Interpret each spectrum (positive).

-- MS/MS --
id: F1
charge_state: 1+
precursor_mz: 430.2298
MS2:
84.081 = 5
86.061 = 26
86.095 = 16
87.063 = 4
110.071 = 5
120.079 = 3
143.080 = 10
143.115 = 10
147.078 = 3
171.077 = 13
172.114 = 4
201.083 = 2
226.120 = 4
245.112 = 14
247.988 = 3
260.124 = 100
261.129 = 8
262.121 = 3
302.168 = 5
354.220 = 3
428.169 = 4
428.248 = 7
Ion C18H32N5O7+, likely [M+H]+ of C18H31N5O7; structure open. Class: Carboxylic acids and derivatives. Elutes at 1.3 min.
Annotated peaks: 260.124: C10H18N3O5+; 245.112: C10H17N2O5+; 171.077: C7H11N2O3+; 143.080: C6H11N2O2+; 110.071: C5H8N3+; 86.095: C5H12N+; 86.061: C4H8NO+; 84.081: C5H10N+

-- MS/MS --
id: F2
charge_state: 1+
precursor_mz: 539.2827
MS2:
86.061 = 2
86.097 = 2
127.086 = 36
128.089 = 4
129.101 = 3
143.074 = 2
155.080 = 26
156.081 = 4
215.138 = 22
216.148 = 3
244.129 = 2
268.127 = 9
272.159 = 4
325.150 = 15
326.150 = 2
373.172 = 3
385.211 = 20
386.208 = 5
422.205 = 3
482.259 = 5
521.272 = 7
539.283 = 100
Ion C24H39N6O8+, likely [M+H]+ of C24H38N6O8; structure open. Elutes at 1.3 min.
Ranked candidates for C24H38N6O8 [M+H]+: CC(C)C(NC(=O)C1CCCN1C(=O)CNC(=O)C1CC(O)CN1C(=O)C1CCCN1C(=O)CN)C(=O)O (in silico): 0.21; none of these: 0.79
Annotated peaks: 539.283: C24H39N6O8+ (precursor); 521.272: C24H37N6O7+ loss of H2O; 482.259: C22H36N5O7+ loss of C2H3NO; 386.208: C21H28N3O4+; 385.211: C22H29N2O4+; 373.172: C15H25N4O7+; 325.150: C14H21N4O5+; 272.159: C12H22N3O4+; 268.127: C12H18N3O4+; 244.129: C10H18N3O4+; 216.148: C13H18N3+; 215.138: C10H19N2O3+; 155.080: C7H11N2O2+; 129.101: C6H13N2O+; 127.086: C6H11N2O+; 86.097: C5H12N+

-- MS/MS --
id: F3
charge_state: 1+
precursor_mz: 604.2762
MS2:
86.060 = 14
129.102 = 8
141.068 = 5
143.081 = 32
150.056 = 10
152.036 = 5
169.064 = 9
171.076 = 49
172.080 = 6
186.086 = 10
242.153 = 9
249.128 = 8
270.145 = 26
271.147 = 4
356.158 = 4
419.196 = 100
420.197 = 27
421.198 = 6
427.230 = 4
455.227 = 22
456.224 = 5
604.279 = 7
Ion C24H42N7O9S+, likely [M+H]+ of C24H41N7O9S; structure open. Elutes at 1.3 min.
Ranked candidates for C24H41N7O9S [M+H]+: CSCCC(NC(=O)C(NC(=O)CNC(=O)C1CC(O)CN1C(=O)C(CCC(N)=O)NC(=O)CN)C(C)C)C(=O)O (in silico): 0.19; none of these: 0.81
Annotated peaks: 604.279: C24H42N7O9S+ (precursor); 242.153: C16H20NO+; 171.076: C7H11N2O3+; 143.081: C6H11N2O2+; 141.068: C11H9+; 129.102: C6H13N2O+; 86.060: C4H8NO+

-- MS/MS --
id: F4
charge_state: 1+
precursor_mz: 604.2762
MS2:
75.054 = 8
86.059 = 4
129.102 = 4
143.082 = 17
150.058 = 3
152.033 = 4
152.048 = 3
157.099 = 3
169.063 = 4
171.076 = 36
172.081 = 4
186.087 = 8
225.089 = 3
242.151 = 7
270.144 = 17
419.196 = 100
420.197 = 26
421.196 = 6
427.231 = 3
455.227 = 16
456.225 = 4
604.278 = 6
Ion C24H42N7O9S+, likely [M+H]+ of C24H41N7O9S; structure open. Elutes at 1.3 min.
Ranked candidates for C24H41N7O9S [M+H]+: CSCCC(NC(=O)C(NC(=O)CNC(=O)C1CC(O)CN1C(=O)C(CCC(N)=O)NC(=O)CN)C(C)C)C(=O)O (in silico): 0.17; none of these: 0.83
Annotated peaks: 604.278: C24H42N7O9S+ (precursor); 186.087: C7H12N3O3+; 171.076: C7H11N2O3+; 143.082: C6H11N2O2+; 129.102: C6H13N2O+; 75.054: C2H7N2O+

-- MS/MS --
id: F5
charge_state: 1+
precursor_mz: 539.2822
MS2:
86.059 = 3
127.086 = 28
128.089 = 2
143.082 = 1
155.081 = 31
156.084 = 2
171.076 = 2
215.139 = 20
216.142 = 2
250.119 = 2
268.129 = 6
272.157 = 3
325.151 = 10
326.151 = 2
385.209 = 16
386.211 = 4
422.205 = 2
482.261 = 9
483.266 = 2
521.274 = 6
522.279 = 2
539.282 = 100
Ion C24H39N6O8+, likely [M+H]+ of C24H38N6O8; structure open. Elutes at 1.4 min.
Ranked candidates for C24H38N6O8 [M+H]+: CC(C)C(NC(=O)C1CCCN1C(=O)CNC(=O)C1CC(O)CN1C(=O)C1CCCN1C(=O)CN)C(=O)O (in silico): 0.21; none of these: 0.79
Annotated peaks: 539.282: C24H39N6O8+ (precursor); 482.261: C22H36N5O7+ loss of C2H3NO; 325.151: C14H21N4O5+; 272.157: C7H22N5O6+; 268.129: C12H18N3O4+; 215.139: C10H19N2O3+; 171.076: C7H11N2O3+; 155.081: C7H11N2O2+; 127.086: C6H11N2O+; 86.059: C4H8NO+

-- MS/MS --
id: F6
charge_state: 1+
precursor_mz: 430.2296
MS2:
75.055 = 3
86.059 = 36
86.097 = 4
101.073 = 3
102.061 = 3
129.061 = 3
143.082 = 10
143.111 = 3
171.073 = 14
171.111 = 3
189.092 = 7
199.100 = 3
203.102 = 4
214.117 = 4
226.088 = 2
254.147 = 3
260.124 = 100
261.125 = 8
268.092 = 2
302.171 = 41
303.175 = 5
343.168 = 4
Ion C18H32N5O7+, likely [M+H]+ of C18H31N5O7; structure open. Class: Carboxylic acids and derivatives. Elutes at 1.4 min.
Annotated peaks: 302.171: C13H24N3O5+; 260.124: C10H18N3O5+; 214.117: C9H16N3O3+; 189.092: C12H13O2+; 171.073: C5H9N5O2+•; 143.082: C6H11N2O2+

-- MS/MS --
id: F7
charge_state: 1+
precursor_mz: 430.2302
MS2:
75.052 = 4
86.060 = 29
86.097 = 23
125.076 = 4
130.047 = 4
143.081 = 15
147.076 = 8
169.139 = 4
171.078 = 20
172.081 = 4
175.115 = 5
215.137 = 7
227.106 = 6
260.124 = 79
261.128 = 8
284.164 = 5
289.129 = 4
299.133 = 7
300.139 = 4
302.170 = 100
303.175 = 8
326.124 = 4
Ion C18H32N5O7+, likely [M+H]+ of C18H31N5O7; structure open. Class: Carboxylic acids and derivatives. Elutes at 1.4 min.
Annotated peaks: 326.124: C15H20NO7+; 302.170: C13H24N3O5+; 299.133: C12H19N4O5+; 260.124: C10H18N3O5+; 227.106: C15H15O2+; 171.078: C10H9N3+•; 147.076: C5H11N2O3+; 143.081: C6H11N2O2+; 86.097: C5H12N+; 86.060: C4H8NO+

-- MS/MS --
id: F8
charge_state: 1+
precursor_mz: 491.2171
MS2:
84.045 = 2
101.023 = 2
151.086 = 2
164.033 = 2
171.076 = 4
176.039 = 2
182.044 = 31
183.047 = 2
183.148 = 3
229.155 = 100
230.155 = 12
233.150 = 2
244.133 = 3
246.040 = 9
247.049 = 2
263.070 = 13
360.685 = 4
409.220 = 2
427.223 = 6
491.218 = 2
Ion C20H35N4O8S+, likely [M+H]+ of C20H34N4O8S; structure open. Elutes at 1.4 min.
Annotated peaks: 491.218: C20H35N4O8S+ (precursor); 230.155: C15H20NO+; 229.155: C11H21N2O3+; 182.044: C8H8NO4+; 171.076: C7H11N2O3+

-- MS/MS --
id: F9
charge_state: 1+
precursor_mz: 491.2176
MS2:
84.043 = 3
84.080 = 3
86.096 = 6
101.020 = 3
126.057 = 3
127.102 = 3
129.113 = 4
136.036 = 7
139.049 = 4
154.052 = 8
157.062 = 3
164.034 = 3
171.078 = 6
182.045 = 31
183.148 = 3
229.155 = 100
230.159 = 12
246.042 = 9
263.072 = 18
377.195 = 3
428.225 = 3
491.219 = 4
Ion C20H35N4O8S+, likely [M+H]+ of C20H34N4O8S; structure open. Elutes at 1.4 min.
Annotated peaks: 491.219: C20H35N4O8S+ (precursor); 246.042: C9H12NO5S+; 229.155: C11H21N2O3+; 182.045: C8H8NO4+; 139.049: C6H7N2O2+; 86.096: C5H12N+

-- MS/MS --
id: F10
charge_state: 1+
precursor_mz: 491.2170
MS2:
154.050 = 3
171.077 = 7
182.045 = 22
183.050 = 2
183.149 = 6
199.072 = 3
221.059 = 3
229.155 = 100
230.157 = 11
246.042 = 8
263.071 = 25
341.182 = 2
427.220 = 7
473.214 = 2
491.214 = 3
Ion C20H35N4O8S+, likely [M+H]+ of C20H34N4O8S; structure open. Elutes at 1.5 min.
Annotated peaks: 491.214: C20H35N4O8S+ (precursor); 246.042: C9H12NO5S+; 229.155: C11H21N2O3+; 183.149: C10H19N2O+; 182.045: C8H8NO4+; 171.077: C7H11N2O3+

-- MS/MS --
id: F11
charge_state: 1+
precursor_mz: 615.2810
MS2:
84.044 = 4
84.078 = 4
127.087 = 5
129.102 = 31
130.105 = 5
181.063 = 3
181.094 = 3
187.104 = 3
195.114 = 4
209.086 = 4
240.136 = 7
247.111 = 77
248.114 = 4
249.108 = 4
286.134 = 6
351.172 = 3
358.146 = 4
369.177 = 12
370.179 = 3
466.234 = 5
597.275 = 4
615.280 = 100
Ion C26H43N6O9S+, likely [M+H]+ of C26H42N6O9S; structure open. Class: Polypeptides. Elutes at 1.5 min.
Ranked candidates for C26H42N6O9S [M+H]+: CSCCC(NC(=O)C1CCCN1C(=O)C(CCC(=O)O)NC(=O)C(CCCCN)NC(=O)C1CCC(=O)N1)C(=O)O (in silico): 0.23; none of these: 0.77
Annotated peaks: 615.280: C26H43N6O9S+ (precursor); 351.172: C18H27N2O3S+; 129.102: C6H13N2O+; 127.087: C6H11N2O+; 84.044: C4H6NO+

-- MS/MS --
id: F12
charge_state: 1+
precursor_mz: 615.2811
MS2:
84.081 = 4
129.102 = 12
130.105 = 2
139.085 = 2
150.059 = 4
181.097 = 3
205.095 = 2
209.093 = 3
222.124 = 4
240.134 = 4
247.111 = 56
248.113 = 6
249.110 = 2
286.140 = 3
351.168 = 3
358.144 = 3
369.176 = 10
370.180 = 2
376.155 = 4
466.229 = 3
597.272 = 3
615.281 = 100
Ion C26H43N6O9S+, likely [M+H]+ of C26H42N6O9S; structure open. Class: Polypeptides. Elutes at 1.5 min.
Ranked candidates for C26H42N6O9S [M+H]+: CSCCC(NC(=O)C1CCCN1C(=O)C(CCC(=O)O)NC(=O)C(CCCCN)NC(=O)C1CCC(=O)N1)C(=O)O (in silico): 0.23; none of these: 0.77
Annotated peaks: 615.281: C26H43N6O9S+ (precursor); 597.272: C26H41N6O8S+ loss of H2O; 369.176: C16H25N4O6+; 240.134: C11H18N3O3+; 222.124: C11H16N3O2+; 209.093: C10H13N2O3+; 181.097: C9H13N2O2+; 150.059: C5H12NO2S+; 129.102: C6H13N2O+; 84.081: C5H10N+

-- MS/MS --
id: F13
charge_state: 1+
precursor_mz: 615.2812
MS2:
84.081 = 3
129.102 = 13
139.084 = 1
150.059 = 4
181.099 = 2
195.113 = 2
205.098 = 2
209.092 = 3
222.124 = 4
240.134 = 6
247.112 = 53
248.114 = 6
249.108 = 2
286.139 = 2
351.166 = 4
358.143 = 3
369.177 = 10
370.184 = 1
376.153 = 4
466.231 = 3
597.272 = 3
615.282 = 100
Ion C26H43N6O9S+, likely [M+H]+ of C26H42N6O9S; structure open. Class: Polypeptides. Elutes at 1.5 min.
Ranked candidates for C26H42N6O9S [M+H]+: CSCCC(NC(=O)C1CCCN1C(=O)C(CCC(=O)O)NC(=O)C(CCCCN)NC(=O)C1CCC(=O)N1)C(=O)O (in silico): 0.23; none of these: 0.77
Annotated peaks: 615.282: C26H43N6O9S+ (precursor); 597.272: C26H41N6O8S+ loss of H2O; 240.134: C11H18N3O3+; 222.124: C11H16N3O2+; 209.092: C10H13N2O3+; 150.059: C5H12NO2S+; 129.102: C6H13N2O+; 84.081: C5H10N+

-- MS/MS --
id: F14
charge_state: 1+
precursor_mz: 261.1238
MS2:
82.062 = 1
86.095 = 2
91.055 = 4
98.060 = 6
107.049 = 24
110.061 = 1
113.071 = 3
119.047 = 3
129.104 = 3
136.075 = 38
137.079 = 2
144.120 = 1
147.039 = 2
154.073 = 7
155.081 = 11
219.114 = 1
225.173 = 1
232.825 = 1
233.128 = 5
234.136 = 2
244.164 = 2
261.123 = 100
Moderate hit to cyclo(tyrosyl-prolyl), O=C1C(Cc2ccc(O)cc2)N=C(O)C2CCCN12; C14H16N2O3 as [M+H]+. The formula is firmer than the structure. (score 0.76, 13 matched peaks). Elutes at 1.5 min.
Annotated peaks: 261.123: C14H17N2O3+ (precursor); 233.128: C13H17N2O2+ loss of CO; 155.081: C7H11N2O2+; 154.073: C7H10N2O2+•; 136.075: C8H10NO+; 113.071: C5H9N2O+; 110.061: C6H8NO+; 107.049: C7H7O+; 98.060: C5H8NO+; 91.055: C7H7+

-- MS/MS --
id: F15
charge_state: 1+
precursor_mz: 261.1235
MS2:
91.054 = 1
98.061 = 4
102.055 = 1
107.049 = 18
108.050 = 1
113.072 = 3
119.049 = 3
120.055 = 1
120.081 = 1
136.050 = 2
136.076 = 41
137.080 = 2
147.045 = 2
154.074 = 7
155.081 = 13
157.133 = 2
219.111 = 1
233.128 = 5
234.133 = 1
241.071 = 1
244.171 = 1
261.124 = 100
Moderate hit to cyclo(tyrosyl-prolyl), C1CC2C(O)=NC(Cc3ccc(O)cc3)C(=O)N2C1; C14H16N2O3 as [M+H]+. The formula is firmer than the structure. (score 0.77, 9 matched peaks). Elutes at 1.6 min.
Annotated peaks: 261.124: C14H17N2O3+ (precursor); 233.128: C13H17N2O2+ loss of CO; 155.081: C7H11N2O2+; 154.074: C7H10N2O2+•; 147.045: C9H7O2+; 136.076: C8H10NO+; 119.049: C8H7O+; 107.049: C7H7O+; 98.061: C5H8NO+

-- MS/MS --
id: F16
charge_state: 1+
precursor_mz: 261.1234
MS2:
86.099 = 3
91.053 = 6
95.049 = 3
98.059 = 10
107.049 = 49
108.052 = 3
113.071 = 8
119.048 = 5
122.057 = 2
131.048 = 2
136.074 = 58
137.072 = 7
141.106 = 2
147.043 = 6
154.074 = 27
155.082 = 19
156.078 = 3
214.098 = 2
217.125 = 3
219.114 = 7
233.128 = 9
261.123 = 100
C14H16N2O3, [M+H]+: cyclo(tyrosyl-prolyl) or an isomer (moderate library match). O=C1C(Cc2ccc(O)cc2)N=C(O)C2CCCN12. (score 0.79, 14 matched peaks). Elutes at 1.6 min.
Annotated peaks: 261.123: C14H17N2O3+ (precursor); 233.128: C13H17N2O2+ loss of CO; 155.082: C7H11N2O2+; 154.074: C7H10N2O2+•; 147.043: C9H7O2+; 136.074: C8H10NO+; 119.048: C8H7O+; 113.071: C5H9N2O+; 107.049: C7H7O+; 98.059: C5H8NO+; 95.049: C6H7O+; 91.053: C7H7+

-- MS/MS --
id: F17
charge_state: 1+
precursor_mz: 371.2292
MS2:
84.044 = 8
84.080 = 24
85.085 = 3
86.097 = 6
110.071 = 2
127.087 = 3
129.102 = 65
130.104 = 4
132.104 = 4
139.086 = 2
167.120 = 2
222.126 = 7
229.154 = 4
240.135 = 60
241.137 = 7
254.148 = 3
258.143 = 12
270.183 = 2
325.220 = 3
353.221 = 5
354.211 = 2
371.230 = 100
Composition C17H31N4O5+; not identified further. Elutes at 1.6 min.
Ranked candidates: Glu-Lys-Leu, CC(C)CC(NC(=O)C(CCCCN)NC(=O)C(N)CCC(=O)O)C(=O)O as [M+H-H2O]+: 0.06; CC(C)CC(NC(=O)C(CCCCN)NC(=O)C1CCC(=O)N1)C(=O)O as [M+H]+ (in silico): 0.04; Glu-Lys-Ile, CCC(C)C(NC(=O)C(CCCCN)NC(=O)C(N)CCC(=O)O)C(=O)O as [M+H-H2O]+: 0.04; none of these: 0.86
Annotated peaks: 371.230: C17H31N4O5+ (precursor); 325.220: C16H29N4O3+ loss of CH2O2; 258.143: C11H20N3O4+; 254.148: C12H20N3O3+; 240.135: C11H18N3O3+; 229.154: C11H21N2O3+; 222.126: C16H16N+; 129.102: C6H13N2O+; 127.087: C6H11N2O+; 84.080: C5H10N+; 84.044: C4H6NO+

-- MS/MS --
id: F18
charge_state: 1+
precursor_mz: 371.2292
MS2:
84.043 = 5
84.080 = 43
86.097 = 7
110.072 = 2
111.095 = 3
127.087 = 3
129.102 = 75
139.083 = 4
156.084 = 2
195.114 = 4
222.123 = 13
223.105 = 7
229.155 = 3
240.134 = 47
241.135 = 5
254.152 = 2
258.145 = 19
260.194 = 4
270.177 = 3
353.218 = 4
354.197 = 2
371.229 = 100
Composition C17H31N4O5+; not identified further. Elutes at 1.6 min.
Ranked candidates: Glu-Lys-Leu, CC(C)CC(NC(=O)C(CCCCN)NC(=O)C(N)CCC(=O)O)C(=O)O as [M+H-H2O]+: 0.06; CC(C)CC(NC(=O)C(CCCCN)NC(=O)C1CCC(=O)N1)C(=O)O as [M+H]+ (in silico): 0.04; Glu-Lys-Ile, CCC(C)C(NC(=O)C(CCCCN)NC(=O)C(N)CCC(=O)O)C(=O)O as [M+H-H2O]+: 0.04; none of these: 0.86
Annotated peaks: 371.229: C17H31N4O5+ (precursor); 353.218: C17H29N4O4+ loss of H2O; 260.194: C12H26N3O3+; 258.145: C11H20N3O4+; 240.134: C11H18N3O3+; 223.105: C11H15N2O3+; 222.123: C11H16N3O2+; 129.102: C6H13N2O+; 86.097: C5H12N+; 84.080: C5H10N+

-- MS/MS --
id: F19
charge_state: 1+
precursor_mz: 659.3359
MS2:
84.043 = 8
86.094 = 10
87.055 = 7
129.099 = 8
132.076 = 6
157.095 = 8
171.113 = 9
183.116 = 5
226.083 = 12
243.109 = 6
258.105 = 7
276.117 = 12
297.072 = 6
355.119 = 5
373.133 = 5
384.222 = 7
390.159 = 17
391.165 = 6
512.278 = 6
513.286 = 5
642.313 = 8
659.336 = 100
Ion C27H47N8O11+, likely [M+H]+ of C27H46N8O11; structure open. Class: Polypeptides. Elutes at 1.7 min.
Annotated peaks: 659.336: C27H47N8O11+ (precursor); 183.116: C14H15+; 171.113: C8H15N2O2+; 132.076: C4H10N3O2+; 87.055: C3H7N2O+; 84.043: C4H6NO+

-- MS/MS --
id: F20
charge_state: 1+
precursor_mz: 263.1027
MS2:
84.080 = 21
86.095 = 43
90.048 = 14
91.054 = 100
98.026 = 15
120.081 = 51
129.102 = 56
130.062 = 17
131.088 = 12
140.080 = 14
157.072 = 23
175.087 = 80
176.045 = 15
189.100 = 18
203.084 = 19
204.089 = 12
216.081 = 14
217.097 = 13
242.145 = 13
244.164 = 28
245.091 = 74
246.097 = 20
Ion C13H15N2O4+, likely [M+H]+ of C13H14N2O4; structure open. Elutes at 1.8 min.
Ranked candidates for C13H14N2O4 [M+H]+: O=C(O)CC1NC(=O)C(Cc2ccccc2)NC1=O: 0.19; O=C(O)CCC1NC(=O)N(Cc2ccccc2)C1=O: 0.06; CN1Cc2cc(C=O)ccc2NC(CC(=O)O)C1=O: 0.04; none of these: 0.71
Annotated peaks: 245.091: C13H13N2O3+ loss of H2O; 217.097: C12H13N2O2+ loss of CH2O2; 204.089: C11H12N2O2+•; 175.087: C10H11N2O+ loss of C3H4O3; 120.081: C8H10N+; 91.054: C7H7+; 84.080: C5H10N+

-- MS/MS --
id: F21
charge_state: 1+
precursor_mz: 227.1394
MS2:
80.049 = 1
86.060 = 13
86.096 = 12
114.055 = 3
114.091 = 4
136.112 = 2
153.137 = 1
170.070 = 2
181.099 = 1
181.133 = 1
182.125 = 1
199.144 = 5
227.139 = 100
C11H18N2O3, seen as [M+H]+. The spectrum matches cyclo(L-Leu-L-4-Hyp), CC(C)CC1NC(=O)C2CC(O)CN2C1=O (MSI level 2). Stereochemistry is not determined. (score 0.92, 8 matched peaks). Elutes at 1.9 min.
Annotated peaks: 227.139: C11H19N2O3+ (precursor); 199.144: C10H19N2O2+ loss of CO; 181.133: C10H17N2O+ loss of CH2O2; 136.112: C9H14N+ loss of C2H5NO3; 114.091: C6H12NO+; 114.055: C5H8NO2+; 86.096: C5H12N+; 86.060: C4H8NO+

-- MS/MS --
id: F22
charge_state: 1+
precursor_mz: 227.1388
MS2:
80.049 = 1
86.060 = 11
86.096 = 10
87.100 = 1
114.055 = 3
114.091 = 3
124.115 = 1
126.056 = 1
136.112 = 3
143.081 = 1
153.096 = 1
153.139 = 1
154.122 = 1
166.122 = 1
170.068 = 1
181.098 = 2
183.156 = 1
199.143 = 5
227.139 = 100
[M+H]+ of cyclo(L-Leu-L-4-Hyp) (C11H18N2O3); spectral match. CC(C)CC1NC(=O)C2CC(O)CN2C1=O Stereochemistry is not determined. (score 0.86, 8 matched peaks). Elutes at 1.9 min.
Annotated peaks: 227.139: C11H19N2O3+ (precursor); 199.143: C10H19N2O2+ loss of CO; 153.139: C9H17N2+ loss of C2H2O3; 143.081: C6H11N2O2+ loss of C5H8O; 136.112: C9H14N+ loss of C2H5NO3; 114.091: C6H12NO+; 114.055: C5H8NO2+; 86.096: C5H12N+; 86.060: C4H8NO+

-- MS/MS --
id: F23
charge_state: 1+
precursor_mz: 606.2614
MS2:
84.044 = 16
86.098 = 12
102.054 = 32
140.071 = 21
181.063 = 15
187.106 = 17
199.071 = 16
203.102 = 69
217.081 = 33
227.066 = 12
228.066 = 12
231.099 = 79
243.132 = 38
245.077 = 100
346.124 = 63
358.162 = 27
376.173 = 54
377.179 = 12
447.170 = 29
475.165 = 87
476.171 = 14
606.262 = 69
Ion C24H40N5O13+, likely [M+H]+ of C24H39N5O13; structure open. Elutes at 1.9 min.
Ranked candidates for C24H39N5O13 [M+H]+: CCC(C)C(NC(=O)C(CCC(=O)O)NC(=O)C(CC(=O)O)NC(=O)C(CCC(=O)O)NC(=O)C(N)C(C)O)C(=O)O (in silico): 0.06; CC(C)CC(NC(=O)C(CCC(=O)O)NC(=O)C(CC(=O)O)NC(=O)C(CCC(=O)O)NC(=O)C(N)C(C)O)C(=O)O (in silico): 0.04; none of these: 0.90
Annotated peaks: 606.262: C24H40N5O13+ (precursor); 476.171: C18H28N4O11+•; 475.165: C18H27N4O11+; 447.170: C17H27N4O10+; 358.162: C15H24N3O7+; 346.124: C13H20N3O8+; 245.077: C9H13N2O6+; 243.132: C11H19N2O4+; 231.099: C9H15N2O5+; 228.066: C13H10NO3+; 227.066: C9H11N2O5+; 217.081: C8H13N2O5+; 203.102: C8H15N2O4+; 199.071: C8H11N2O4+; 181.063: C11H7N3+•; 140.071: C7H10NO2+; 102.054: C4H8NO2+; 84.044: C4H6NO+

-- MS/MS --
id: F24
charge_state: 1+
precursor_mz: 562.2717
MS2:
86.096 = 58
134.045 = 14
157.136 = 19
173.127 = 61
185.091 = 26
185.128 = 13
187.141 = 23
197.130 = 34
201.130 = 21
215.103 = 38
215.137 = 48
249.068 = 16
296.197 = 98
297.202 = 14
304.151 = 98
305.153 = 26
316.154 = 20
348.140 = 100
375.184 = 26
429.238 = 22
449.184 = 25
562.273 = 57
Ion C23H40N5O11+, likely [M+H]+ of C23H39N5O11; structure open. Class: Carboxylic acids and derivatives. Elutes at 1.9 min.
Annotated peaks: 562.273: C23H40N5O11+ (precursor); 449.184: C17H29N4O10+; 348.140: C13H22N3O8+; 296.197: C15H26N3O3+; 215.103: C9H15N2O4+; 185.128: C9H17N2O2+; 185.091: C8H13N2O3+; 173.127: C8H17N2O2+; 86.096: C5H12N+

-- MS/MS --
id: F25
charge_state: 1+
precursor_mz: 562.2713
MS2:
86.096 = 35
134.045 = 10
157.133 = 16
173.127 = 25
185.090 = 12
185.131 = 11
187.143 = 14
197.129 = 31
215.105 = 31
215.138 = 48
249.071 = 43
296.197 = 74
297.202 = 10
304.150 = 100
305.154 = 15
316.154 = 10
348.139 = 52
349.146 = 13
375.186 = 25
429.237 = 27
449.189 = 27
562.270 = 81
Ion C23H40N5O11+, likely [M+H]+ of C23H39N5O11; structure open. Elutes at 1.9 min.
Annotated peaks: 562.270: C23H40N5O11+ (precursor); 348.139: C13H22N3O8+; 304.150: C12H22N3O6+; 296.197: C15H26N3O3+; 249.071: C8H13N2O7+; 215.138: C10H19N2O3+; 197.129: C10H17N2O2+; 187.143: C9H19N2O2+; 185.131: C14H17+; 173.127: C8H17N2O2+; 157.133: C8H17N2O+; 86.096: C5H12N+

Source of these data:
Species named by the depositors: Homo sapiens
Instrument: maXis
Sample: strain: Citrobacter sp. 30 2; material: culture supernatant; setting: aerobic; medium: brain heart infusion broth; extract: SPE, 100% methanol elution; method: C18 reverse phase, positive ESI, maXis Impact HD
Data set: HMP cultures full set
Accession: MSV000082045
